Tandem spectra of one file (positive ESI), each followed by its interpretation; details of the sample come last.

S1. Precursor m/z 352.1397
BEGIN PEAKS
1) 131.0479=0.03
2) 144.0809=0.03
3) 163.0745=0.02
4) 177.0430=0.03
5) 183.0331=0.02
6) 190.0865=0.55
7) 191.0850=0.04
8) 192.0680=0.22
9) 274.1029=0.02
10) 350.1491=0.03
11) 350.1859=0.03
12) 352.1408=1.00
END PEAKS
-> Ion C17H22NO7+, likely [M+H]+ of C17H21NO7; structure open. RT 1.5 min.
Fragment ions: 131.0479 C9H7O+ | 144.0809 C10H10N+ | 163.0745 C10H11O2+ | 190.0865 C11H12NO2+ | 191.0850 C15H11+ | 352.1408 C17H22NO7+ (precursor)
Possible structures for C17H21NO7 [M+H]+ (probability): Cn1c(=O)cc(COC2OC(CO)C(O)C(O)C2O)c2ccccc21 (in silico): 0.09 | Cn1c(COC2OC(CO)C(O)C(O)C2O)cc(=O)c2ccccc21 (in silico): 0.08 | other: 0.83

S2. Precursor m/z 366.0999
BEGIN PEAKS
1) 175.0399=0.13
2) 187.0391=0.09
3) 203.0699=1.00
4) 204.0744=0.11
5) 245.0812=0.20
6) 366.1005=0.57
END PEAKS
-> The ion is C17H20NO6S+. Class: Coumarins and derivatives. RT 2.4 min.
Fragment ions: 175.0399 C10H7O3+ | 187.0391 C11H7O3+ | 203.0699 C12H11O3+ | 245.0812 C14H13O4+ | 366.1005 C17H20NO6S+ (precursor)

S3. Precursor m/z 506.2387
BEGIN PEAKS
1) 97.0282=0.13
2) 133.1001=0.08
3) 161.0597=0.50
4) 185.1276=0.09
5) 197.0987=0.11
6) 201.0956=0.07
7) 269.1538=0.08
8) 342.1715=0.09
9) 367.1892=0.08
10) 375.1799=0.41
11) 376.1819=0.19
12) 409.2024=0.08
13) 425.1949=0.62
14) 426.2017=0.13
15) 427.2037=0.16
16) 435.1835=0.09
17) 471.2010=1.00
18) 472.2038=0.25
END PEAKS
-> Ion C26H36NO9+, likely [M+NH4]+ of C26H32O9; structure open. RT 2.6 min.
Fragment ions: 97.0282 C5H5O2+ | 133.1001 C10H13+ | 161.0597 C10H9O2+ | 269.1538 C18H21O2+ | 342.1715 C20H24NO4+ | 367.1892 C23H27O4+ | 375.1799 C21H27O6+ | 409.2024 C25H29O5+ | 425.1949 C25H29O6+ | 435.1835 C26H27O6+ | 471.2010 C26H31O8+
Possible structures for C26H32O9 [M+NH4]+ (probability): Limonoate A-ring-lactone, CC1(C)OC2CC(=O)OCC23C1CC(=O)C1(C)C3CCC(C)(C(O)c2ccoc2)C12OC2C(=O)O: 0.07 | CC1(C)OC(=O)CC(O)C2(C)C1CC(=O)C1(C)C2C(O)CC2(C)C(c3ccoc3)OC(=O)C3OC321: 0.04 | other: 0.89

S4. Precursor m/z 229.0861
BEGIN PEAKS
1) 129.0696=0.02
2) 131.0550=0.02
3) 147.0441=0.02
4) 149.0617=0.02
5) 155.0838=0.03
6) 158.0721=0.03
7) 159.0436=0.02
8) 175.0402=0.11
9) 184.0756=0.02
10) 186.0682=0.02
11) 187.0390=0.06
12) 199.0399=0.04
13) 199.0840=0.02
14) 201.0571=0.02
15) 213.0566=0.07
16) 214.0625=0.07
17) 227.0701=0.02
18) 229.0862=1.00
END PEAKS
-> The ion is C14H13O3+. RT 1.0 min.
Fragment ions: 129.0696 C10H9+ | 147.0441 C9H7O2+ | 159.0436 C10H7O2+ | 175.0402 C10H7O3+ | 187.0390 C11H7O3+ | 199.0399 C12H7O3+ | 229.0862 C14H13O3+ (precursor)
Possible structures for C14H12O3 [M+H]+ (probability): Seselin, CC1(C)C=Cc2c(ccc3ccc(=O)oc23)O1: 0.10 | 2-prop-1-en-2-yl-2,3-dihydrofuro[2,3-g]chromen-6-one, C=C(C)C1Cc2cc3oc(=O)ccc3cc2O1: 0.06 | angenomalin, C=C(C)C1Cc2c(ccc3ccc(=O)oc23)O1: 0.05 | other: 0.79

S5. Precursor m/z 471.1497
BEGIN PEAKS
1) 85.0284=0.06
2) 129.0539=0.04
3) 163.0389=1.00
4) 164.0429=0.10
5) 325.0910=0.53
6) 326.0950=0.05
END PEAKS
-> Ion C21H27O12+, likely [M+H]+ of C21H26O12; structure open. RT 1.6 min.
Fragment ions: 85.0284 C4H5O2+ | 129.0539 C6H9O3+ | 163.0389 C9H7O3+ | 325.0910 C15H17O8+
Possible structures for C21H26O12 [M+H]+ (probability): CC1OC(OCC2OC(Oc3ccc4ccc(=O)oc4c3)C(O)C(O)C2O)C(O)C(O)C1O: 0.43 | CC1OC(OC2C(Oc3ccc4ccc(=O)oc4c3)OC(CO)C(O)C2O)C(O)C(O)C1O: 0.06 | other: 0.51

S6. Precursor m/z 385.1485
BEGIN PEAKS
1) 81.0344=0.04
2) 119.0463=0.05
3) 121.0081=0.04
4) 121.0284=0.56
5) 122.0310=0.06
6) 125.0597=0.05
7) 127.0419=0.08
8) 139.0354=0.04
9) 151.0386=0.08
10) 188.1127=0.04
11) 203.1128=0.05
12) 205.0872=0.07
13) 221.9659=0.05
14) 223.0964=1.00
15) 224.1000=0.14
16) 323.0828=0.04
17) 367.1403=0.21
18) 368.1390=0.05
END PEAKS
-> The ion is C18H25O9+. RT 2.5 min.
Fragment ions: 81.0344 C5H5O+ | 121.0284 C7H5O2+ | 125.0597 C7H9O2+ | 151.0386 C8H7O3+ | 205.0872 C12H13O3+ | 223.0964 C12H15O4+ | 367.1403 C18H23O8+

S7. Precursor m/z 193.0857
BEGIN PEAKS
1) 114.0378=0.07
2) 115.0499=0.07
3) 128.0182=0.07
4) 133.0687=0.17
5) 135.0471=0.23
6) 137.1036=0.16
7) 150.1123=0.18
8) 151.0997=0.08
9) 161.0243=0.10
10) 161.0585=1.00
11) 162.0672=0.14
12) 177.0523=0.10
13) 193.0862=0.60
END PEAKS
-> Ion C11H13O3+, likely [M+H]+ of C11H12O3; structure open. RT 1.8 min.
Fragment ions: 161.0585 C10H9O2+ | 193.0862 C11H13O3+ (precursor)
Possible structures for C11H12O3 [M+H]+ (probability): methyl 4-methoxycinnamate, COC(=O)C=Cc1ccc(OC)cc1: 0.25 | 5-hydroxy-4-methoxy-3,4-dihydro-2H-naphthalen-1-one, COC1CCC(=O)c2cccc(O)c21: 0.04 | 5-methoxy-3-phenyloxolan-2-one, COC1CC(c2ccccc2)C(=O)O1: 0.04 | other: 0.67

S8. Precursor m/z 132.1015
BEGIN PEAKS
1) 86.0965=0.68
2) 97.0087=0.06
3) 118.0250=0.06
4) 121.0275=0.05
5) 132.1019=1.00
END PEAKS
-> Ion C6H14NO2+, likely [M+H]+ of C6H13NO2; structure open. RT 0.4 min.
Fragment ions: 86.0965 C5H12N+ | 132.1019 C6H14NO2+ (precursor)
Possible structures for C6H13NO2 [M+H]+ (probability): Leucine, CC(C)CC(N)C(=O)O: 0.37 | other: 0.63

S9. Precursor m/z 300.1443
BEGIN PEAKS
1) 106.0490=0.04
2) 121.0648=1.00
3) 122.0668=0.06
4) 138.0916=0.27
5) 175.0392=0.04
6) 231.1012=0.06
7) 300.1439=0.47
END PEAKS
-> Ion C14H22NO6+, likely [M+H]+ of C14H21NO6; structure open. RT 0.3 min.
Fragment ions: 106.0490 C3H8NO3+ | 121.0648 C8H9O+ | 138.0916 C8H12NO+ | 300.1439 C14H22NO6+ (precursor)
Possible structures for C14H21NO6 [M+H]+ (probability): NCCc1ccc(OC2OC(CO)C(O)C(O)C2O)cc1 (in silico): 0.15 | other: 0.85

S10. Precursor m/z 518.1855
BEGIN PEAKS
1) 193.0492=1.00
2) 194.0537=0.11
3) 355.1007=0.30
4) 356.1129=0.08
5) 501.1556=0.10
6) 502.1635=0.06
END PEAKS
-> Ion C22H32NO13+, likely [M+NH4]+ of C22H28O13; structure open. Class: Coumarins and derivatives. RT 1.7 min.
Fragment ions: 193.0492 C10H9O4+ | 355.1007 C16H19O9+ | 356.1129 C19H18NO6+ | 501.1556 C22H29O13+
Possible structures for C22H28O13 [M+NH4]+ (probability): COc1cc2ccc(=O)oc2cc1OC1OC(COC2OC(C)C(O)C(O)C2O)C(O)C(O)C1O: 0.19 | COc1cc2oc(=O)ccc2cc1OC1OC(COC2OC(C)C(O)C(O)C2O)C(O)C(O)C1O (in silico): 0.03 | other: 0.78

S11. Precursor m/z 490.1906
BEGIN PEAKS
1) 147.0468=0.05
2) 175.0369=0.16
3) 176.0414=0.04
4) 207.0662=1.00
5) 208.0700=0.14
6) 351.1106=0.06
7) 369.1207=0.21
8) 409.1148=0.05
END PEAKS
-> The ion is C21H32NO12+. Class: Cinnamic acids and derivatives. RT 2.8 min.
Fragment ions: 207.0662 C11H11O4+ | 409.1148 C19H21O10+

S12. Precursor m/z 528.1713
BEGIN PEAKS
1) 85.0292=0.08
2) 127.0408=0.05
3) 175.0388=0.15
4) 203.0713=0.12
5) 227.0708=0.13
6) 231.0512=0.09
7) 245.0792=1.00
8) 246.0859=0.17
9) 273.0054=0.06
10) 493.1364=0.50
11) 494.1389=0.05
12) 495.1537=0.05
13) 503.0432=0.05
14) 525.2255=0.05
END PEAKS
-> Ion C23H30NO13+, likely [M+NH4]+ of C23H26O13; structure open. Class: Coumarins and derivatives. RT 2.9 min.
Fragment ions: 85.0292 C4H5O2+ | 175.0388 C10H7O3+ | 203.0713 C12H11O3+ | 227.0708 C14H11O3+ | 231.0512 C9H11O7+ | 245.0792 C14H13O4+ | 493.1364 C23H25O12+
Possible structures for C23H26O13 [M+NH4]+ (probability): CC1(C)Oc2ccc3ccc(=O)oc3c2C(O)C1OC1OC(COC(=O)CC(=O)O)C(O)C(O)C1O (in silico): 0.16 | other: 0.84

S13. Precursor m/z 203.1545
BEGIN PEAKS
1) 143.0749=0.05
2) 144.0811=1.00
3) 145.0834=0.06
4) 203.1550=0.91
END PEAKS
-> The ion is C13H19N2+. RT 1.6 min.
Fragment ions: 144.0811 C10H10N+ | 203.1550 C13H19N2+ (precursor)
Possible structures for C13H19N2 [M]+ (probability): N,N,N-trimethyltryptamine, C[N+](C)(C)CCc1c[nH]c2ccccc12: 0.30 | other: 0.70

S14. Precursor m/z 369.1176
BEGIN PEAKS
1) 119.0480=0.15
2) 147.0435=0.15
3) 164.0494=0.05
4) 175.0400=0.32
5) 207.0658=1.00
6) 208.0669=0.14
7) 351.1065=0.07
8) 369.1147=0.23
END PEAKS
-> The ion is C17H21O9+. Class: Cinnamic acids and derivatives. RT 2.8 min.
Fragment ions: 119.0480 C8H7O+ | 147.0435 C9H7O2+ | 175.0400 C10H7O3+ | 207.0658 C11H11O4+ | 351.1065 C17H19O8+ | 369.1147 C17H21O9+ (precursor)

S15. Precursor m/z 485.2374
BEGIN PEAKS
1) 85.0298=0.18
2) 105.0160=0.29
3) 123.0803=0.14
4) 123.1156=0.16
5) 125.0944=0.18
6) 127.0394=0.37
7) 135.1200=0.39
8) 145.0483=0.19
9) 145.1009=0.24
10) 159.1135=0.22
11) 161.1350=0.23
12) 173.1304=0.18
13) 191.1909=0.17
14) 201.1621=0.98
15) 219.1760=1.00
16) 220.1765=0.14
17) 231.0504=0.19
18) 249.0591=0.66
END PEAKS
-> The ion is C24H37O10+. RT 2.8 min.
Fragment ions: 85.0298 C4H5O2+ | 123.0803 C8H11O+ | 123.1156 C9H15+ | 127.0394 C6H7O3+ | 145.0483 C6H9O4+ | 145.1009 C11H13+ | 201.1621 C15H21+ | 219.1760 C15H23O+ | 231.0504 C9H11O7+ | 249.0591 C9H13O8+

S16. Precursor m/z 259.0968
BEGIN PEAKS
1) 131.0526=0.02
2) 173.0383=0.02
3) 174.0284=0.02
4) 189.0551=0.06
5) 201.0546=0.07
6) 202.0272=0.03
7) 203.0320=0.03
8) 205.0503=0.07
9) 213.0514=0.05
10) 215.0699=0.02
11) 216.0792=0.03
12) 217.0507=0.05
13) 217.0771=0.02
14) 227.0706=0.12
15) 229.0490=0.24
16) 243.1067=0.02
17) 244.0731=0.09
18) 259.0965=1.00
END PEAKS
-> The ion is C15H15O4+. Possibly formed in the source. RT 0.4 min.
Fragment ions: 189.0551 C11H9O3+ | 201.0546 C12H9O3+ | 203.0320 C11H7O4+ | 205.0503 C11H9O4+ | 215.0699 C13H11O3+ | 217.0507 C12H9O4+ | 227.0706 C14H11O3+ | 229.0490 C13H9O4+ | 259.0965 C15H15O4+ (precursor)

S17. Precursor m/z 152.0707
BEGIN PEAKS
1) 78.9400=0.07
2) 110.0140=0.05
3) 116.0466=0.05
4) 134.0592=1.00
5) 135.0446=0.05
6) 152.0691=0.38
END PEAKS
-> The ion is C8H10NO2+. Possibly formed in the source. RT 2.2 min.
Fragment ions: 134.0592 C8H8NO+ | 135.0446 C8H7O2+ | 152.0691 C8H10NO2+ (precursor)

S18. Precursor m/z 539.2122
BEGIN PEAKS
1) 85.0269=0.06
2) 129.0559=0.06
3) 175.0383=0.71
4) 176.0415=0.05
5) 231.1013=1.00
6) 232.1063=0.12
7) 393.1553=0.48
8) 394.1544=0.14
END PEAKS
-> Ion C26H35O12+, likely [M+H]+ of C26H34O12; structure open. Class: Coumarins and derivatives. RT 2.9 min.
Fragment ions: 85.0269 C4H5O2+ | 129.0559 C6H9O3+ | 175.0383 C10H7O3+ | 231.1013 C14H15O3+ | 393.1553 C20H25O8+
Possible structures for C26H34O12 [M+H]+ (probability): CC(C)=CCc1c(OC2OC(COC3OC(C)C(O)C(O)C3O)C(O)C(O)C2O)ccc2ccc(=O)oc12 (in silico): 0.18 | other: 0.82

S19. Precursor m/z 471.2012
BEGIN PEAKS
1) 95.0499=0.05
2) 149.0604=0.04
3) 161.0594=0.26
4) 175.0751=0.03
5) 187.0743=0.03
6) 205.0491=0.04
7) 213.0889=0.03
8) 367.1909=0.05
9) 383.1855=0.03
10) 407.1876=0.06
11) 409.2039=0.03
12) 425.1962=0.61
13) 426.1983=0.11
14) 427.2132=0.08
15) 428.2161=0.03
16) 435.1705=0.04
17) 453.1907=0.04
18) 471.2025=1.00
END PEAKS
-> Formula C26H30O8, ion [M+H]+. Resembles Limonin (c1(C2OC(=O)C3OC34C2(C)CCC2C35COC(=O)CC3OC(C)(C)C5CC(=O)C24C)ccoc1) but not peak for peak; possibly an isomer. Belongs to Prenol lipids. RT 2.6 min.
Fragment ions: 95.0499 C6H7O+ | 149.0604 C9H9O2+ | 161.0594 C10H9O2+ | 175.0751 C11H11O2+ | 187.0743 C12H11O2+ | 205.0491 C11H9O4+ | 213.0889 C14H13O2+ | 367.1909 C23H27O4+ | 383.1855 C23H27O5+ | 407.1876 C25H27O5+ | 409.2039 C25H29O5+ | 425.1962 C25H29O6+ | 427.2132 C25H31O6+ | 453.1907 C26H29O7+ | 471.2025 C26H31O8+ (precursor)

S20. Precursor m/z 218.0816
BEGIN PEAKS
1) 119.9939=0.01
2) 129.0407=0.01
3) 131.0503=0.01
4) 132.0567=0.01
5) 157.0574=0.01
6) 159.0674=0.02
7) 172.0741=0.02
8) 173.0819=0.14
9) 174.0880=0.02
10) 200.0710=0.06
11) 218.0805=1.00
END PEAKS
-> The ion is C12H12NO3+. Class: Quinolines and derivatives. RT 1.5 min.
Fragment ions: 131.0503 C9H7O+ | 172.0741 C11H10NO+ | 200.0710 C12H10NO2+ | 218.0805 C12H12NO3+ (precursor)

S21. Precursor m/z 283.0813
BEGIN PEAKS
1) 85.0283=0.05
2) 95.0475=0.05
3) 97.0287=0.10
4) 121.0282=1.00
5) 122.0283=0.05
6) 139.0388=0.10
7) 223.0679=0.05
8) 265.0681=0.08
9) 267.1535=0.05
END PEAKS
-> The ion is C13H15O7+. RT 2.2 min.
Fragment ions: 85.0283 C4H5O2+ | 97.0287 C5H5O2+ | 121.0282 C7H5O2+ | 139.0388 C7H7O3+ | 265.0681 C13H13O6+

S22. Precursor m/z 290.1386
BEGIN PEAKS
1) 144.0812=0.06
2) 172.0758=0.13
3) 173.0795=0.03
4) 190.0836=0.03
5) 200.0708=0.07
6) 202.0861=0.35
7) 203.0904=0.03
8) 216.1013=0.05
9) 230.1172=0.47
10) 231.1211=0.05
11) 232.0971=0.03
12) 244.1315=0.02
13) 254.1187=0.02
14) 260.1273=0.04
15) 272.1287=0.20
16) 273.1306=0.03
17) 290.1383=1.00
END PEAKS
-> The ion is C16H20NO4+. Class: Quinolines and derivatives. RT 1.6 min.
Fragment ions: 144.0812 C10H10N+ | 172.0758 C11H10NO+ | 200.0708 C12H10NO2+ | 202.0861 C12H12NO2+ | 216.1013 C13H14NO2+ | 230.1172 C14H16NO2+ | 232.0971 C13H14NO3+ | 244.1315 C15H18NO2+ | 254.1187 C16H16NO2+ | 260.1273 C15H18NO3+ | 272.1287 C16H18NO3+ | 290.1383 C16H20NO4+ (precursor)

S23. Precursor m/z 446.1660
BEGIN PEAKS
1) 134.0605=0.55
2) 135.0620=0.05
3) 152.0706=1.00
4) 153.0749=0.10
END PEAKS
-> Ion C19H28NO11+, likely [M+H]+ of C19H27NO11; structure open. RT 2.2 min.
Fragment ions: 134.0605 C8H8NO+ | 152.0706 C8H10NO2+
Possible structures for C19H27NO11 [M+H]+ (probability): Lucuminamide, NC(=O)C(OC1OC(COC2OCC(O)C(O)C2O)C(O)C(O)C1O)c1ccccc1: 0.07 | CNc1ccccc1C(=O)OC1OC(COC2OCC(O)C(O)C2O)C(O)C(O)C1O (in silico): 0.05 | CNc1ccccc1C(=O)OC1OC(COC2OCC(O)(CO)C2O)C(O)C(O)C1O (in silico): 0.03 | other: 0.85

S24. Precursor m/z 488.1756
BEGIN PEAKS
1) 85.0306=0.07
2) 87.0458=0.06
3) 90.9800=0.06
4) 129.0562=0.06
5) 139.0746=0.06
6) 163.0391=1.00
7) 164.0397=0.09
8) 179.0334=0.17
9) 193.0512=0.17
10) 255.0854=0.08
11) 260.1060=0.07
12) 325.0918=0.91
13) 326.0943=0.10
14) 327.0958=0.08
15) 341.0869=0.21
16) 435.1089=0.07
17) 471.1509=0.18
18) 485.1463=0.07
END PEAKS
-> Ion C21H30NO12+, likely [M+NH4]+ of C21H26O12; structure open. Class: Coumarins and derivatives. RT 1.6 min.
Fragment ions: 139.0746 C8H11O2+ | 163.0391 C9H7O3+ | 179.0334 C9H7O4+ | 255.0854 C12H15O6+ | 260.1060 C18H14NO+ | 325.0918 C15H17O8+ | 341.0869 C15H17O9+ | 471.1509 C21H27O12+
Possible structures for C21H26O12 [M+NH4]+ (probability): CC1OC(OCC2OC(Oc3ccc4ccc(=O)oc4c3)C(O)C(O)C2O)C(O)C(O)C1O: 0.52 | other: 0.48

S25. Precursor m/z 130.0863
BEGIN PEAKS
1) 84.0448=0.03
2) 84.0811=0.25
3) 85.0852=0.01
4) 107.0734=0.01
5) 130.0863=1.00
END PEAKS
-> Ion C6H12NO2+, likely [M+H]+ of C6H11NO2; structure open. Class: Carboxylic acids and derivatives. RT 0.3 min.
Fragment ions: 84.0448 C4H6NO+ | 84.0811 C5H10N+ | 130.0863 C6H12NO2+ (precursor)
Possible structures for C6H11NO2 [M+H]+ (probability): Pipecolic acid, O=C(O)C1CCCCN1: 0.19 | N-Methyl-L-proline, CN1CCCC1C(=O)O: 0.05 | cycloleucine, NC1(C(=O)O)CCCC1: 0.03 | other: 0.73

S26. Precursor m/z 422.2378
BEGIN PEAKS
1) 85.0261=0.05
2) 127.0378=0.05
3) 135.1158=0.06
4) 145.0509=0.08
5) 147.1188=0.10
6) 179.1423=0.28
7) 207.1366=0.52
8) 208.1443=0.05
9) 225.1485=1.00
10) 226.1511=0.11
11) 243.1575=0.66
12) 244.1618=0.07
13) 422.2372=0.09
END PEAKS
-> Ion C19H36NO9+, likely [M+NH4]+ of C19H32O9; structure open. RT 2.3 min.
Fragment ions: 127.0378 C6H7O3+ | 135.1158 C10H15+ | 145.0509 C6H9O4+ | 179.1423 C12H19O+ | 207.1366 C13H19O2+ | 225.1485 C13H21O3+ | 243.1575 C13H23O4+ | 422.2372 C19H36NO9+ (precursor)

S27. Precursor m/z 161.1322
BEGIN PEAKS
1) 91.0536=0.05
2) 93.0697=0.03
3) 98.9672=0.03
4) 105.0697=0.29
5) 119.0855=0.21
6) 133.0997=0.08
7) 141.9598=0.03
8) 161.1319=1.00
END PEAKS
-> The ion is C12H17+. RT 1.8 min.
Fragment ions: 91.0536 C7H7+ | 93.0697 C7H9+ | 105.0697 C8H9+ | 119.0855 C9H11+ | 133.0997 C10H13+ | 161.1319 C12H17+ (precursor)

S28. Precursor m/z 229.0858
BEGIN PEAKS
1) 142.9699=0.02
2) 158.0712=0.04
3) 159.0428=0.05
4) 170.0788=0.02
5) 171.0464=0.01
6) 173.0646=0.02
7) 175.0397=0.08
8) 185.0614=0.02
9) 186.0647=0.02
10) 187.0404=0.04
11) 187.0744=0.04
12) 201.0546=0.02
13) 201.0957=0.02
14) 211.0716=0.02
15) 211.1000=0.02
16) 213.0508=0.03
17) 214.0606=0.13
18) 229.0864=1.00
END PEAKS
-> Ion C14H13O3+, likely [M+H]+ of C14H12O3; structure open. RT 0.4 min.
Fragment ions: 159.0428 C10H7O2+ | 175.0397 C10H7O3+ | 187.0404 C11H7O3+ | 187.0744 C12H11O2+ | 201.0546 C12H9O3+ | 229.0864 C14H13O3+ (precursor)
Possible structures for C14H12O3 [M+H]+ (probability): Seselin, CC1(C)C=Cc2c(ccc3ccc(=O)oc23)O1: 0.18 | Xanthyletin, CC1(C)C=Cc2cc3ccc(=O)oc3cc2O1: 0.11 | other: 0.71

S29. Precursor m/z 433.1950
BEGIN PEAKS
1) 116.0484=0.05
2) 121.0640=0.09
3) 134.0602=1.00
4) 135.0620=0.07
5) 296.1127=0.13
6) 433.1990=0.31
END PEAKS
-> Ion C22H29N2O7+, likely [M+H]+ of C22H28N2O7; structure open. Class: Benzene and substituted derivatives. RT 2.5 min.
Fragment ions: 116.0484 C8H6N+ | 121.0640 C8H9O+ | 134.0602 C8H8NO+ | 296.1127 C14H18NO6+ | 433.1990 C22H29N2O7+ (precursor)
Possible structures for C22H28N2O7 [M+H]+ (probability): CNc1ccccc1C(=O)OCC1OC(Oc2ccc(CCN)cc2)C(O)C(O)C1O (in silico): 0.19 | other: 0.81

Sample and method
Source: Citrus sinensis
Instrument: maXis 4G
Preparation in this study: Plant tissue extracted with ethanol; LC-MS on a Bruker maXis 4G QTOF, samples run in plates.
Sample: hlb disease rating: 3; strain: Hamlin; health: Sick; genotype: rootstock: Swingle; material: Roots
Title: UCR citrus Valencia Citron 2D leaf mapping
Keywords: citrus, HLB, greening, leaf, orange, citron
